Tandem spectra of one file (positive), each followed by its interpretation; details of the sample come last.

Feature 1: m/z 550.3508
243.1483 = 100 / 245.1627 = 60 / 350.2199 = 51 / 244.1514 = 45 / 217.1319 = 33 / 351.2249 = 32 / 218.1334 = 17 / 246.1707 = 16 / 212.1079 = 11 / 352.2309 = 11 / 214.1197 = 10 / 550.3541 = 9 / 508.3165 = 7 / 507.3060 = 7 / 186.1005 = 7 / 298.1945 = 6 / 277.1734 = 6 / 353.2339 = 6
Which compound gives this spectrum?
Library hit: Isostrychnopentamine A; C35H43N5O; [M+H]+; C=CC1CN2CCc3c([nH]c4c(C5CCCN5C)c(O)ccc34)C2CC1CC1c2[nH]c3ccccc3c2CCN1C.
Peak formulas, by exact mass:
  186.1005: C11H12N3+
  212.1079: C14H14NO+
  243.1483: C15H19N2O+
  246.1707: C13H20N5+
  350.2199: C22H28N3O+ (*C1CC2c3[nH]c4c(C5CCCN5C)c(O)ccc4c3CCN2CC1C=C)
  353.2339: C21H29N4O+
  507.3060: C33H39N4O+ loss of C2H5N
  550.3541: precursor

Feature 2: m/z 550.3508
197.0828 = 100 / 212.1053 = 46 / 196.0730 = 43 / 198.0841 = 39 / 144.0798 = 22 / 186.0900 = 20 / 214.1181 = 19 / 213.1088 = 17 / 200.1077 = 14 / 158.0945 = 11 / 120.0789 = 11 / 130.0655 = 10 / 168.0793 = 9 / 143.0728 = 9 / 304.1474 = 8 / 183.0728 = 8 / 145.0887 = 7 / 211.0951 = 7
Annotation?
Putatively Isostrychnopentamine A (C35H43N5O, [M+H]+): C=CC1CN2CCc3c([nH]c4c(C5CCCN5C)c(O)ccc34)C2CC1CC1c2[nH]c3ccccc3c2CCN1C.
Peak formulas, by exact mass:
  130.0655: C9H8N+ indolylmethyl (quinolinium)
  144.0798: C10H10N+
  168.0793: C12H10N+
  197.0828: C11H9N4+
  200.1077: C13H14NO+

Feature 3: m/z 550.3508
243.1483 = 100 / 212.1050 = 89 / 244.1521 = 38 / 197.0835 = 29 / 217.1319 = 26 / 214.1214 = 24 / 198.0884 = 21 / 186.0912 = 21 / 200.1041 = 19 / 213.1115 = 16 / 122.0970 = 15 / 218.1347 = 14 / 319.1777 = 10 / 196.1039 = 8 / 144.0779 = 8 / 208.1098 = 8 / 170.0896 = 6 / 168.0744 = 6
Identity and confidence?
Isostrychnopentamine A, C35H43N5O, [M+H]+, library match (level 2). SMILES C=CC1CN2CCc3c([nH]c4c(C5CCCN5C)c(O)ccc34)C2CC1CC1c2[nH]c3ccccc3c2CCN1C.
Peak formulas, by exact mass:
  122.0970: C8H12N+
  186.0912: C12H12NO+
  208.1098: C15H14N+
  213.1115: C12H13N4+
  214.1214: C14H16NO+
  243.1483: C15H19N2O+
  319.1777: C21H23N2O+

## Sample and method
Preparation in this study: Each alkaloid diluted to 1 mg/mL in methanol; Agilent 1260 HPLC with 6530 ESI-Q-TOF, positive mode, Sunfire C18 column, water/methanol formic acid gradient 30 min, MS/MS at 30, 50, 70 eV.
This injection: run type: standard; material: standard: Isostrychnopentamine%20A; method: Agilent 6530 ESI-Q-TOF positive mode, C18, MS/MS 30/50/70 eV; extract: methanol
Dataset: MetaboLights MTBLS142 - GNPS Collected tandem mass spectrometry data on monoterpene indole alkaloids from natural product chemistry research
Accession: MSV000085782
